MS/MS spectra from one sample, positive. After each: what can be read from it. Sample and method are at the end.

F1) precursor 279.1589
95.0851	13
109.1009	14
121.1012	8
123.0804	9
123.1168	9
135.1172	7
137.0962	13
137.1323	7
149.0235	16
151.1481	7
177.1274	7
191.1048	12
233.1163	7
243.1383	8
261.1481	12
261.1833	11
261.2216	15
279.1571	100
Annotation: The ion is C16H23O4+. (p = 1.00). RT = 722 s.
Fragment ions: 95.0851 C7H11+; 109.1009 C8H13+; 121.1012 C9H13+; 123.0804 C8H11O+; 123.1168 C9H15+; 135.1172 C10H15+; 137.0962 C9H13O+; 137.1323 C10H17+; 149.0235 C8H5O3+; 151.1481 C11H19+; 177.1274 C12H17O+; 233.1163 C14H17O3+; 243.1383 C16H19O2+; 261.1481 C16H21O3+; 279.1571 C16H23O4+ (precursor)
Ranked candidates for C16H22O4 [M+H]+: Dibutyl phthalate, CCCCOC(=O)c1ccccc1C(=O)OCCCC 0.12; not listed 0.88

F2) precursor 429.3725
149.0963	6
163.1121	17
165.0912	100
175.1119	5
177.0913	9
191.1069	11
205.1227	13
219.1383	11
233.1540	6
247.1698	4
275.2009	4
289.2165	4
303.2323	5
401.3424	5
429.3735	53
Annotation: The ion is C29H49O2+. Likely class: Prenol lipids. (p = 0.99). RT = 961 s.
Fragment ions: 149.0963 C10H13O+; 163.1121 C11H15O+; 165.0912 C10H13O2+; 175.1119 C12H15O+; 177.0913 C11H13O2+; 191.1069 C12H15O2+; 205.1227 C13H17O2+; 219.1383 C14H19O2+; 233.1540 C15H21O2+; 247.1698 C16H23O2+; 275.2009 C18H27O2+; 289.2165 C19H29O2+; 303.2323 C20H31O2+; 401.3424 C27H45O2+; 429.3735 C29H49O2+ (precursor)

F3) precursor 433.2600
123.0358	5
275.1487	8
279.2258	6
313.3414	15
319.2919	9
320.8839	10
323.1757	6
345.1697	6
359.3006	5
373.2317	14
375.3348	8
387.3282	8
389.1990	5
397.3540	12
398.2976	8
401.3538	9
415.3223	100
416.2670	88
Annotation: No confident match or formula. RT = 737 s

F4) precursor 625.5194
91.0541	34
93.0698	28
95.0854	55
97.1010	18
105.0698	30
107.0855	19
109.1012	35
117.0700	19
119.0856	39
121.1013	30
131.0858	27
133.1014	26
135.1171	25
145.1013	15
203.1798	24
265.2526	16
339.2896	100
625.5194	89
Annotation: Ion C41H69O4+, likely [M+H-H2O]+ of C41H70O5; structure open. Likely class: Glycerolipids. (p = 0.98). RT = 916 s.
Fragment ions: 91.0541 C7H7+; 93.0698 C7H9+; 95.0854 C7H11+; 97.1010 C7H13+; 105.0698 C8H9+; 107.0855 C8H11+; 109.1012 C8H13+; 117.0700 C9H9+; 119.0856 C9H11+; 121.1013 C9H13+; 131.0858 C10H11+; 133.1014 C10H13+; 135.1171 C10H15+; 145.1013 C11H13+; 203.1798 C15H23+; 265.2526 C18H33O+; 339.2896 C21H39O3+; 625.5194 C41H69O4+ (precursor)

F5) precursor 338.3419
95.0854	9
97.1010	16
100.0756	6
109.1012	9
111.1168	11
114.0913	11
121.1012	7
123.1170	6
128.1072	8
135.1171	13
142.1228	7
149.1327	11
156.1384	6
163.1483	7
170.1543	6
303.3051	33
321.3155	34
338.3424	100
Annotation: Lipid FA 22:1 amide (C22H43NO, [M+H]+), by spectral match. RT = 844 s.
Fragment ions: 97.1010 C7H13+; 109.1012 C8H13+; 111.1168 C8H15+; 114.0913 C6H12NO+; 121.1012 C9H13+; 123.1170 C9H15+; 128.1072 C7H14NO+; 135.1171 C10H15+; 142.1228 C8H16NO+; 149.1327 C11H17+; 156.1384 C9H18NO+; 163.1483 C12H19+; 170.1543 C10H20NO+; 303.3051 C22H39+; 321.3155 C22H41O+; 338.3424 C22H44NO+ (precursor)

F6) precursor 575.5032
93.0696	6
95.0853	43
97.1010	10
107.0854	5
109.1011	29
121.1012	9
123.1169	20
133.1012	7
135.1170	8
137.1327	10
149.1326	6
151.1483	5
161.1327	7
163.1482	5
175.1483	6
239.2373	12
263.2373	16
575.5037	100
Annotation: The ion is C37H67O4+. Likely class: Glycerolipids. (p = 0.99). RT = 923 s.
Fragment ions: 93.0696 C7H9+; 95.0853 C7H11+; 97.1010 C7H13+; 107.0854 C8H11+; 109.1011 C8H13+; 121.1012 C9H13+; 123.1169 C9H15+; 133.1012 C10H13+; 135.1170 C10H15+; 137.1327 C10H17+; 149.1326 C11H17+; 151.1483 C11H19+; 161.1327 C12H17+; 163.1482 C12H19+; 175.1483 C13H19+; 239.2373 C16H31O+; 263.2373 C18H31O+; 575.5037 C37H67O4+ (precursor)

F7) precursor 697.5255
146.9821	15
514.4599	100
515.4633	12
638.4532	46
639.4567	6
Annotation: Lipid SM 32:1;O2 (C37H75N2O6P, [M+Na]+); chains and positions are not fixed. (p = 0.97). RT = 954 s.
Fragment ions: 146.9821 C2H5NaO4P+; 638.4532 C34H66NNaO6P+

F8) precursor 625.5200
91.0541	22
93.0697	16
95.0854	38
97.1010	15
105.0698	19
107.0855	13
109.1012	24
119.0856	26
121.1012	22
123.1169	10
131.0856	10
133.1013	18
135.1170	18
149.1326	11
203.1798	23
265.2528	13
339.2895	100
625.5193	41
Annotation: Ion C41H69O4+, likely [M+H-H2O]+ of C41H70O5; structure open. Likely class: Glycerolipids. (p = 0.98). RT = 938 s.
Fragment ions: 91.0541 C7H7+; 93.0697 C7H9+; 95.0854 C7H11+; 97.1010 C7H13+; 105.0698 C8H9+; 107.0855 C8H11+; 109.1012 C8H13+; 119.0856 C9H11+; 121.1012 C9H13+; 123.1169 C9H15+; 131.0856 C10H11+; 133.1013 C10H13+; 135.1170 C10H15+; 149.1326 C11H17+; 203.1798 C15H23+; 265.2528 C18H33O+; 339.2895 C21H39O3+; 625.5193 C41H69O4+ (precursor)

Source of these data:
Instrument: LTQ Velos ETD
Run type: pooled QC
Method: LC-MS/MS lipidomics, positive mode
Project: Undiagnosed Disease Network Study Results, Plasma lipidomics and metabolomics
